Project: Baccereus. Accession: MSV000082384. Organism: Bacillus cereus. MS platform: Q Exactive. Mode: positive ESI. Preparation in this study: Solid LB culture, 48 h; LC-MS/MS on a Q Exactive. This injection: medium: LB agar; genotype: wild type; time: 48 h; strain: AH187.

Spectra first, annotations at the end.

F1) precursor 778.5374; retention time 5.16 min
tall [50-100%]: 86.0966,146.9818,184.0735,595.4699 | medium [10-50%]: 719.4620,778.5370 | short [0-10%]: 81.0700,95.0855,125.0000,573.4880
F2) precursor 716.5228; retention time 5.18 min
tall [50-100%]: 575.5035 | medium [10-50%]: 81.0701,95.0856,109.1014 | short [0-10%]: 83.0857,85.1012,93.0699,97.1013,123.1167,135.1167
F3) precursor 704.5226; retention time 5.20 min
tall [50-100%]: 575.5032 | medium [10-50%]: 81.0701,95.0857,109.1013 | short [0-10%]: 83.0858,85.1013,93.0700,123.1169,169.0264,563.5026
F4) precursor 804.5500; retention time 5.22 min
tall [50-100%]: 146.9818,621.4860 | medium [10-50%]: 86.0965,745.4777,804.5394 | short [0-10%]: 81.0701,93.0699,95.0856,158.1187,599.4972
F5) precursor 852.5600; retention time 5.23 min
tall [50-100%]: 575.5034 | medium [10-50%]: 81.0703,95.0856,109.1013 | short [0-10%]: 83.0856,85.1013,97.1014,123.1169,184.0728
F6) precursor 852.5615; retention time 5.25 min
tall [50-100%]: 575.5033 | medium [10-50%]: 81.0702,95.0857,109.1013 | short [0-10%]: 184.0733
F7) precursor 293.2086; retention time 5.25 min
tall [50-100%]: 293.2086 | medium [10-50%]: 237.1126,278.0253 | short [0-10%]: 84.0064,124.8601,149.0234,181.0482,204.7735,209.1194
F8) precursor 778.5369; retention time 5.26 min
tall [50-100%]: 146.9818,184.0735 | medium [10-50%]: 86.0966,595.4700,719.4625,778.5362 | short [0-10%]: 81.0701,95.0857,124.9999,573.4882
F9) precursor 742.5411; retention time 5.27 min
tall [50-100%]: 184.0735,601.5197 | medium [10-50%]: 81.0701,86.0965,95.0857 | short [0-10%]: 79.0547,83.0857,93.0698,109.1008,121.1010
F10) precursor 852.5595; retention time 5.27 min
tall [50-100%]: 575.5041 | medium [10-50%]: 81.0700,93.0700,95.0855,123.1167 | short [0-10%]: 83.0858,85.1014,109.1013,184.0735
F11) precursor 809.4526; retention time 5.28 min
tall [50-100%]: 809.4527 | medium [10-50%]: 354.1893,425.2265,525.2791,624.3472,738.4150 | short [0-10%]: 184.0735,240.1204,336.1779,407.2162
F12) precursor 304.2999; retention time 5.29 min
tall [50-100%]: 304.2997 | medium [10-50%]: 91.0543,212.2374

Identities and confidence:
F1 (778.5374): Ion C42H78NNaO8P+, likely [M+Na]+ of C42H78NO8P; structure open.
Assigned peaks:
- 81.0700: C6H9+
- 86.0966: C5H12N+
- 95.0855: C7H11+
- 146.9818: C2H5NaO4P+
- 719.4620: C39H69NaO8P+ (loss of C3H9N)
- 778.5370: precursor
F2 (716.5228): Fragments are those of a phosphatidylethanolamine. Mass fits PE 34:2, C39H74NO8P, as [M+H]+.
Assigned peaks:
- 81.0701: C6H9+
- 83.0857: C6H11+
- 85.1012: C6H13+
- 93.0699: C7H9+
- 95.0856: C7H11+
- 97.1013: C7H13+
- 109.1014: C8H13+
- 123.1167: C9H15+
- 135.1167: C10H15+
- 575.5035: C37H67O4+
F3 (704.5226): Ion formula C38H75NO8P+; adduct and structure open. (p = 1.00).
Assigned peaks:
- 81.0701: C6H9+
- 83.0858: C6H11+
- 85.1013: C6H13+
- 93.0700: C7H9+
- 95.0857: C7H11+
- 109.1013: C8H13+
- 123.1169: C9H15+
- 169.0264: C4H10O5P+
- 563.5026: C36H67O4+
- 575.5032: C37H67O4+
F4 (804.5500): Ion C44H80NNaO8P+, likely [M+Na]+ of C44H80NO8P; structure open.
Assigned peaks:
- 81.0701: C6H9+
- 86.0965: C5H12N+
- 93.0699: C7H9+
- 95.0856: C7H11+
- 146.9818: C2H5NaO4P+
- 745.4777: C41H71NaO8P+ (loss of C3H9N)
F5 (852.5600): Fragments are those of a phosphatidylinositol. Mass fits PI 34:2, C43H79O13P, as [M+NH4]+. Only the total of carbons and double bonds is known.
Assigned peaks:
- 81.0703: C6H9+
- 83.0856: C6H11+
- 85.1013: C6H13+
- 95.0856: C7H11+
- 97.1014: C7H13+
- 109.1013: C8H13+
- 123.1169: C9H15+
- 575.5034: C37H67O4+
F6 (852.5615): Fragments are those of a phosphatidylinositol. Mass fits PI 34:2, C43H79O13P, as [M+NH4]+.
Assigned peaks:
- 81.0702: C6H9+
- 95.0857: C7H11+
- 109.1013: C8H13+
- 575.5033: C37H67O4+
F7 (293.2086): Not annotated.
F8 (778.5369): Ion formula C42H78NNaO8P+; adduct and structure open.
Assigned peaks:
- 81.0701: C6H9+
- 86.0966: C5H12N+
- 95.0857: C7H11+
- 146.9818: C2H5NaO4P+
- 719.4625: C39H69NaO8P+ (loss of C3H9N)
- 778.5362: precursor
F9 (742.5411): Ion formula C41H77NO8P+; adduct and structure open. (p = 1.00).
Assigned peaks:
- 79.0547: C6H7+
- 81.0701: C6H9+
- 83.0857: C6H11+
- 86.0965: C5H12N+
- 93.0698: C7H9+
- 95.0857: C7H11+
- 109.1008: C8H13+
- 121.1010: C9H13+
- 184.0735: C5H15NO4P+
- 601.5197: C39H69O4+
F10 (852.5595): [M+NH4]+ of PI 34:2, C43H79O13P (rule-based lipid annotation). Only the total of carbons and double bonds is known.
Assigned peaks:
- 81.0700: C6H9+
- 83.0858: C6H11+
- 85.1014: C6H13+
- 93.0700: C7H9+
- 95.0855: C7H11+
- 109.1013: C8H13+
- 123.1167: C9H15+
- 575.5041: C37H67O4+
F11 (809.4526): No confident match or formula.
F12 (304.2999): Ion formula C21H38N+; adduct and structure open. Likely class: Benzene and substituted derivatives. (p = 1.00).
Assigned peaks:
- 91.0543: C7H7+
- 212.2374: C14H30N+ (loss of C7H8)
- 304.2997: precursor
